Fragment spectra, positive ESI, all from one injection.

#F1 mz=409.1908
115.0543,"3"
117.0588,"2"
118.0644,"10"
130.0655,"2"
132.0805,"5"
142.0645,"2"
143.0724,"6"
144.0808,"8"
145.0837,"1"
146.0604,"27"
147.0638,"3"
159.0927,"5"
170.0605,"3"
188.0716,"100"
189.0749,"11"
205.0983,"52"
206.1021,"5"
Ion formula C22H25N4O4+; adduct and structure open. Estimated probability 0.99. Observed at 47 s.

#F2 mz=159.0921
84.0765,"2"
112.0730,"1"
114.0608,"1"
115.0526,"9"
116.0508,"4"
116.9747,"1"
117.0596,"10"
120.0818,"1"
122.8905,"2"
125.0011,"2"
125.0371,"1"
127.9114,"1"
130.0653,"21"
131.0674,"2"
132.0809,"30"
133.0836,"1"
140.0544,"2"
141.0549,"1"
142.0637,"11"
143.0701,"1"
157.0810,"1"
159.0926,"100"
C10H11N2+; most likely C10H10N2 as [M+H]+. No structure assigned. Class: Indoles and derivatives. Estimated probability 0.91. Observed at 50 s.
Structure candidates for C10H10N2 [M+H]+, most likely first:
- 1,2,3,4-tetrahydropyrrolo[2,3-b]indole, c1ccc2c3c([nH]c2c1)NCC3 (39%)
- 3-(aziridin-2-yl)-1H-indole, c1ccc2c(C3CN3)c[nH]c2c1 (10%)
- 2-(1H-indol-3-yl)ethanimine, N=CCc1c[nH]c2ccccc12 (6%)
- not listed (45%)

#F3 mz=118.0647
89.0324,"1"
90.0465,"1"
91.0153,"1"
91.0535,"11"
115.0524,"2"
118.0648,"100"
Ion formula C8H8N+; adduct and structure open. Estimated probability 0.99. Observed at 50 s.

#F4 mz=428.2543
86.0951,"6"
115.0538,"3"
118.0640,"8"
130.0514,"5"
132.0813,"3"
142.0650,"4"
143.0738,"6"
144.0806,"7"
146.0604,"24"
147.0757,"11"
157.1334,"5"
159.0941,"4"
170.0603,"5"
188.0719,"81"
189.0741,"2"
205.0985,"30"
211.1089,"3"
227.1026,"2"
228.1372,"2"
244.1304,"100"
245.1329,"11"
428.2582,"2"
Peaks explained: 244.1304 C10H18N3O4+, 205.0985 C11H13N2O2+, 188.0719 C11H10NO2+, 146.0604 C9H8NO+. C19H34N5O6+; most likely C19H33N5O6 as [M+H]+. No structure assigned. Class: Polypeptides. Estimated probability 0.97. Observed at 51 s.
Structure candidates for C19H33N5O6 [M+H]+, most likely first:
- CC(C)CC(NC(=O)C(C)N)C(=O)N1CCCC1C(=O)NC(CCC(N)=O)C(=O)O (in silico) (13%)
- CCC(C)C(NC(=O)C(C)N)C(=O)N1CCCC1C(=O)NC(CCC(N)=O)C(=O)O (in silico) (8%)
- not listed (79%)

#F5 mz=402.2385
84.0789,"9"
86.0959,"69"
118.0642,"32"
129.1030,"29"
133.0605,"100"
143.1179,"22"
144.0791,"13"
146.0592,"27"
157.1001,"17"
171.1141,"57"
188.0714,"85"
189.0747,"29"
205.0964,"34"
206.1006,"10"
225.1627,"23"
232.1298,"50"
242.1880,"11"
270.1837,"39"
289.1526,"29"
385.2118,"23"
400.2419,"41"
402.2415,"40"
Peaks explained: 188.0714 C11H10NO2+, 171.1141 C8H15N2O2+, 133.0605 C4H9N2O3+, 86.0959 C5H12N+. C17H32N5O6+; most likely C17H31N5O6 as [M+H]+. No structure assigned. Class: Polypeptides. Estimated probability 0.95. Observed at 52 s.

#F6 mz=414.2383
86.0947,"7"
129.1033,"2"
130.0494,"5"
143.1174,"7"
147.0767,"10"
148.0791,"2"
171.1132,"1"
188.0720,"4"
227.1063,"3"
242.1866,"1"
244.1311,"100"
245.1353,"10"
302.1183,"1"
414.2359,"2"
Main product ions: 147.0767 C5H11N2O3+, 143.1174 C7H15N2O+, 130.0494 C5H8NO3+. C18H32N5O6+; most likely C18H31N5O6 as [M+H]+. No structure assigned. Class: Polypeptides. Estimated probability 0.99. Observed at 54 s.
Structure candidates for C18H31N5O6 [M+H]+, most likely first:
- CCC(C)C(NC(=O)CN)C(=O)N1CCCC1C(=O)NC(CCC(N)=O)C(=O)O (in silico) (11%)
- CC(C)CC(NC(=O)CN)C(=O)N1CCCC1C(=O)NC(CCC(N)=O)C(=O)O (in silico) (5%)
- not listed (84%)

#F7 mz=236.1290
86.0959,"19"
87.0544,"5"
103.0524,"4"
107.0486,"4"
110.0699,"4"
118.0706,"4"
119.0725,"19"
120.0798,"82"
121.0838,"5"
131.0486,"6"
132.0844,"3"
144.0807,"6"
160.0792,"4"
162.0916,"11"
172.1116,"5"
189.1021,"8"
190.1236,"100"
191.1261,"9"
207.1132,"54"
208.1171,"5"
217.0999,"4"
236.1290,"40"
Main product ions: 190.1236 C12H16NO+, 162.0916 C10H12NO+, 120.0798 C8H10N+, 86.0959 C5H12N+. C13H18NO3+; most likely C13H17NO3 as [M+H]+. No structure assigned. Estimated probability 0.96. Observed at 58 s.

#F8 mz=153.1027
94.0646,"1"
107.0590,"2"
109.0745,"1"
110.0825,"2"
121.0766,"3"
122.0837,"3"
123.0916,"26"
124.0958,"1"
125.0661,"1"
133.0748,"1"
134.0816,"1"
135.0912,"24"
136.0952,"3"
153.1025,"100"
Ion formula C8H13N2O+; adduct and structure open. Estimated probability 1.00. Observed at 64 s.

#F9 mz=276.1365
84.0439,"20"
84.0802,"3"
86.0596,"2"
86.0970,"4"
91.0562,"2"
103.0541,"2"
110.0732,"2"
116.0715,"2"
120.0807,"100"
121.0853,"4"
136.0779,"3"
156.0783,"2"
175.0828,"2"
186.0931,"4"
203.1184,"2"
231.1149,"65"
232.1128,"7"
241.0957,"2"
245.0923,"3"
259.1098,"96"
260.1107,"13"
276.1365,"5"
Ion formula C14H18N3O3+; adduct and structure open. Class: Carboxylic acids and derivatives. Estimated probability 1.00. Observed at 65 s.
Structure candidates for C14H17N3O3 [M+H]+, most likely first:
- Cyclo(S-Phe-S-Gln), NC(=O)CCC1NC(=O)C(Cc2ccccc2)NC1=O (30%)
- not listed (70%)

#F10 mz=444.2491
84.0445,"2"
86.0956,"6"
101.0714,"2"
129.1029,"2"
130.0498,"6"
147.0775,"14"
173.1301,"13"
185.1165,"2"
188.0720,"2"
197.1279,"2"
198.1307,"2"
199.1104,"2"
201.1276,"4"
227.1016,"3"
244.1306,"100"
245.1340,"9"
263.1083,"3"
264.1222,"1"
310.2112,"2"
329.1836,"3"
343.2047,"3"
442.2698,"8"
Main product ions: 173.1301 C8H17N2O2+, 147.0775 C5H11N2O3+. C19H34N5O7+; most likely C19H33N5O7 as [M+H]+. No structure assigned. Estimated probability 0.96. Observed at 70 s.
Structure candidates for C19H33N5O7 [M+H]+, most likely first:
- CCC(C)C(NC(=O)C(N)CO)C(=O)N1CCCC1C(=O)NC(CCC(N)=O)C(=O)O (in silico) (13%)
- CC(C)CC(NC(=O)C(N)CO)C(=O)N1CCCC1C(=O)NC(CCC(N)=O)C(=O)O (in silico) (6%)
- not listed (81%)

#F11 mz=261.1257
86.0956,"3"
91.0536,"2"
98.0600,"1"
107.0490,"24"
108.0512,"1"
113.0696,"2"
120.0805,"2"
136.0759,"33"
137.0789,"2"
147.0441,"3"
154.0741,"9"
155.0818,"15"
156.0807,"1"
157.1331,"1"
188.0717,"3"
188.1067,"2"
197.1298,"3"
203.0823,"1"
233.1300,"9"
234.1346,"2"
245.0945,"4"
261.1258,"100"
C14H16N2O3, [M+H]+: cyclo(tyrosyl-prolyl) or an isomer (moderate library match). O=C1C(Cc2ccc(O)cc2)N=C(O)C2CCCN12. Class: Organic acids and derivatives / Carboxylic acids and derivatives. Observed at 76 s.

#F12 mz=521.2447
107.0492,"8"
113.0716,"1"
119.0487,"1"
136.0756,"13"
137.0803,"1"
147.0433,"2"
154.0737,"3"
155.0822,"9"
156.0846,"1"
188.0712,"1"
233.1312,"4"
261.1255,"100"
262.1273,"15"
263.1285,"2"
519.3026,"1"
Fragments: 155.0822 C7H11N2O2+, 136.0756 C8H10NO+, 107.0492 C7H7O+. Ion formula C28H33N4O6+; adduct and structure open. Class: Carboxylic acids and derivatives. Estimated probability 1.00. Observed at 80 s.

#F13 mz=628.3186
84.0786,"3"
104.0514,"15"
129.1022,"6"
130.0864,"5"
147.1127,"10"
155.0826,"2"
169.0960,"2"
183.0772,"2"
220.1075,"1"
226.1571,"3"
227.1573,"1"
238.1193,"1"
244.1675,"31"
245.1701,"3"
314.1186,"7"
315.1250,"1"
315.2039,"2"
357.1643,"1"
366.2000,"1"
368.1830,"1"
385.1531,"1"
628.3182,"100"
Main product ions: 147.1127 C6H15N2O2+, 130.0864 C6H12NO2+, 129.1022 C6H13N2O+, 104.0514 C4H10NS+. C27H46N7O8S+; most likely C27H45N7O8S as [M+H]+. No structure assigned. Class: Polypeptides. Estimated probability 0.96. Observed at 80 s.
Structure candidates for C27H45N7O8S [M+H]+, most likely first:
- CSCCC(NC(=O)C(C)NC(=O)C1CCC(=O)N1)C(=O)NC(C)C(=O)N1CCCC1C(=O)NC(CCCCN)C(=O)O (in silico) (20%)
- not listed (80%)

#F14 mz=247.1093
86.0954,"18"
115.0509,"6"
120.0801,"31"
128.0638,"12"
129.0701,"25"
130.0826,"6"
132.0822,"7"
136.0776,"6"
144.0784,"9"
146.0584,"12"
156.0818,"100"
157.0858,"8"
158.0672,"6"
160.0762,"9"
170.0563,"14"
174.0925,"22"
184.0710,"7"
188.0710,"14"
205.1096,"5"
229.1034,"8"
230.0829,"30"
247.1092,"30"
C13H15N2O3+; most likely C13H14N2O3 as [M+H]+. No structure assigned. Estimated probability 0.95. Observed at 82 s.
Structure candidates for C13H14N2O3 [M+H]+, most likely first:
- O=C(O)C1Cc2c([nH]c3ccccc23)C(CO)N1 (50%)
- O=C(O)C1Cc2c([nH]c3ccccc23)CN1CO (4%)
- N-Acetyltryptophan, CC(=O)NC(Cc1c[nH]c2ccccc12)C(=O)O (3%)
- not listed (43%)

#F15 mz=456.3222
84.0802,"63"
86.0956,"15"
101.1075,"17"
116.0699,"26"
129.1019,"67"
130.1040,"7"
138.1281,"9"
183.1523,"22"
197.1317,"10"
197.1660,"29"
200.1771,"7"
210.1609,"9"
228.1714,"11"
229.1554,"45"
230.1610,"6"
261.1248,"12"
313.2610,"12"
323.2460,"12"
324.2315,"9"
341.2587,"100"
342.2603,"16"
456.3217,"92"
C22H42N5O5+; most likely C22H41N5O5 as [M+H]+. No structure assigned. Estimated probability 0.99. Observed at 83 s.
Structure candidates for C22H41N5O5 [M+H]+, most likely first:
- CC(C)CC(NC(=O)C(NC(=O)C(N)CCCCN)C(C)C)C(=O)N1CCCC1C(=O)O (in silico) (9%)
- CCC(C)C(NC(=O)C(NC(=O)C(N)CCCCN)C(C)C)C(=O)N1CCCC1C(=O)O (in silico) (3%)
- not listed (88%)

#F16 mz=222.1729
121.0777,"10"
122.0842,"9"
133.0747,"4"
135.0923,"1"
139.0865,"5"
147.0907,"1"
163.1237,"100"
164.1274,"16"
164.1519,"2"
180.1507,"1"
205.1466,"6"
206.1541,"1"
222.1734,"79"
C11H20N5+; most likely C11H19N5 as [M+H]+. No structure assigned. Class: Diazines. Estimated probability 0.99. Observed at 93 s.

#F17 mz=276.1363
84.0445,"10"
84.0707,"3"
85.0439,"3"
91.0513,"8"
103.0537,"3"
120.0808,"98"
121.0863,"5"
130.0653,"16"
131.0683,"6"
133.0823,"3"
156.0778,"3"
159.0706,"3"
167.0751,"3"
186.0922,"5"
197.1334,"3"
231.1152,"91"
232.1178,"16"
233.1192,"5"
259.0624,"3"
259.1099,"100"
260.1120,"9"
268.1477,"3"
Main product ions: 259.1099 C14H15N2O3+, 231.1152 C13H15N2O2+, 130.0653 C9H8N+, 120.0808 C8H10N+. Ion formula C14H18N3O3+; adduct and structure open. Estimated probability 1.00. Observed at 96 s.
Structure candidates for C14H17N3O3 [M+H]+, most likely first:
- Cyclo(S-Phe-S-Gln), NC(=O)CCC1NC(=O)C(Cc2ccccc2)NC1=O (30%)
- not listed (70%)

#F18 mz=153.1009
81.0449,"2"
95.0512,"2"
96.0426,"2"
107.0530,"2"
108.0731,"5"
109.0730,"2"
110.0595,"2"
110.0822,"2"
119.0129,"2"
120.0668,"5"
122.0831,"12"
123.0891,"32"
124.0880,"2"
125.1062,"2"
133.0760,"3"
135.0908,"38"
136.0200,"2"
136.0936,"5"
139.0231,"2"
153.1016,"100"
C8H13N2O+; most likely C8H12N2O as [M+H]+. No structure assigned. Estimated probability 0.93. Observed at 102 s.
Structure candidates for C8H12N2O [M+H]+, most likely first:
- 2-(3,6-dimethylpyrazin-2-yl)ethanol, Cc1cnc(C)c(CCO)n1 (30%)
- 2-(5,6-dimethylpyrazin-2-yl)ethanol, Cc1ncc(CCO)nc1C (7%)
- Cc1cnc(CCO)c(C)n1 (in silico) (6%)
- not listed (57%)

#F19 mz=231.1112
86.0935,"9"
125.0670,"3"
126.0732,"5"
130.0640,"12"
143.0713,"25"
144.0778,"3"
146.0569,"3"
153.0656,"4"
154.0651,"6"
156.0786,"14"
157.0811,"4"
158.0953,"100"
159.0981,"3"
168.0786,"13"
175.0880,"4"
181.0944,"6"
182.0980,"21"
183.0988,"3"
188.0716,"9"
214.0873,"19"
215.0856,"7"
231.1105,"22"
Level 3: C13H14N2O2 | [M+H]+ | Tetrahydroharman-3-carboxylic acid or isomer | CC1NC(C(=O)O)Cc2c1[nH]c1ccccc21. Belongs to Harmala alkaloids. Observed at 106 s.

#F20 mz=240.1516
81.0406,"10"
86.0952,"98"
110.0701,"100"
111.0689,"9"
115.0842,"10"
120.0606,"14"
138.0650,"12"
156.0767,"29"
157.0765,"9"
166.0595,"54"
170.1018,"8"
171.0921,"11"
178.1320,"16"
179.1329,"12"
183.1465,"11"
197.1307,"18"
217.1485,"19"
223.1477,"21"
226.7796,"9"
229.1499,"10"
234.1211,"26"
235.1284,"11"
No annotation. Observed at 115 s.

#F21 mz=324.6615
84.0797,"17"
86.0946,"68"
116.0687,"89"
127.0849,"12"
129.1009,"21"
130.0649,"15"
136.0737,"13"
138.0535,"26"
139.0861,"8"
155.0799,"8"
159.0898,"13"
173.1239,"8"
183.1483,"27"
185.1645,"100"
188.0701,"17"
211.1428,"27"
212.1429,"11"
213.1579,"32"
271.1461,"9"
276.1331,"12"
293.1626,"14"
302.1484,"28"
No confident match or formula. Observed at 118 s.

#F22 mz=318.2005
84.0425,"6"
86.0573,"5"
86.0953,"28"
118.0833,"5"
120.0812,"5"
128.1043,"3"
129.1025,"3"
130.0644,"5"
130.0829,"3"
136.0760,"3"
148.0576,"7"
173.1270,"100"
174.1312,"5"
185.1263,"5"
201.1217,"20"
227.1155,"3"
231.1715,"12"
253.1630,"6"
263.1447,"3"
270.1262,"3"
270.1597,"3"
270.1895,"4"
Main product ions: 201.1217 C9H17N2O3+, 173.1270 C8H17N2O2+, 86.0953 C5H12N+. C14H28N3O5+; most likely C14H27N3O5 as [M+H]+. No structure assigned. Class: Carboxylic acids and derivatives. Estimated probability 0.96. Observed at 121 s.
Structure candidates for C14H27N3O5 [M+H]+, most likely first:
- Ser-Leu-Val, CC(C)CC(NC(=O)C(N)CO)C(=O)NC(C(=O)O)C(C)C (19%)
- Ser-Ile-Val, CCC(C)C(NC(=O)C(N)CO)C(=O)NC(C(=O)O)C(C)C (11%)
- not listed (70%)

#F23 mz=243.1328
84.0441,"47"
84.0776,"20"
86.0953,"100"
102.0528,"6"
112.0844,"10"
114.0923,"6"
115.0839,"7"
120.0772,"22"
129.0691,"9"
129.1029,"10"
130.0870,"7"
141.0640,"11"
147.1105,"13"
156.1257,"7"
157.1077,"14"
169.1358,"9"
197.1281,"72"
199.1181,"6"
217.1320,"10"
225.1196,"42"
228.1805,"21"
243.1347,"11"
Fragments: 197.1281 C10H17N2O2+, 86.0953 C5H12N+, 84.0441 C4H6NO+. C11H19N2O4+; most likely C11H18N2O4 as [M+H]+. No structure assigned. Class: Carboxylic acids and derivatives. Estimated probability 0.93. Observed at 123 s.
Structure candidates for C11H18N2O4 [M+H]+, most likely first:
- CC(C)CC1NC(=O)C(CCC(=O)O)NC1=O (38%)
- Pyroglutamylleucine, CC(C)CC(NC(=O)C1CCC(=O)N1)C(=O)O (6%)
- 3-(5-butan-2-yl-3,6-dioxopiperazin-2-yl)propanoic acid, CCC(C)C1NC(=O)C(CCC(=O)O)NC1=O (6%)
- not listed (50%)

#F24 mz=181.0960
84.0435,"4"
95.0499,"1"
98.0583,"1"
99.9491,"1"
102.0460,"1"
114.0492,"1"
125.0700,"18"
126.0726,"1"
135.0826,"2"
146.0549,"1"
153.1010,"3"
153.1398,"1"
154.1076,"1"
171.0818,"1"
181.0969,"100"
Ion formula C9H13N2O2+; adduct and structure open. Estimated probability 1.00. Observed at 133 s.

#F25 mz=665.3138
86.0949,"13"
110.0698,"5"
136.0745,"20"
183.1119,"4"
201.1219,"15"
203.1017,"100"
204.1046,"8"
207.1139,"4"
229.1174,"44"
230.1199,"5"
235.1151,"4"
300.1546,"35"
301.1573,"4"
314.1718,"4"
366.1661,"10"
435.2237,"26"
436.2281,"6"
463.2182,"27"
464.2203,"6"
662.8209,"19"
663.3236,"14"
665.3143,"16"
Assigned ions: 366.1661 C17H24N3O6+, 300.1546 C13H22N3O5+, 203.1017 C8H15N2O4+, 183.1119 C9H15N2O2+, 110.0698 C5H8N3+, 86.0949 C5H12N+. C30H45N6O11+; most likely C30H44N6O11 as [M+H]+. No structure assigned. Estimated probability 0.94. Observed at 137 s.

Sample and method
Organism: Enterococcus casseliflavus
Instrument: maXis 4G
Preparation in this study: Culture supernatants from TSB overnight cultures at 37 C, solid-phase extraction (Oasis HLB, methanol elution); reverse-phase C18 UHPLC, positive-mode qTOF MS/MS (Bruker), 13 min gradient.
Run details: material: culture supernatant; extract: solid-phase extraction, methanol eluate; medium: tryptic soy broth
Project: AMG Bloom Attack
Keywords: bacteria, cultures, bloom
Accession: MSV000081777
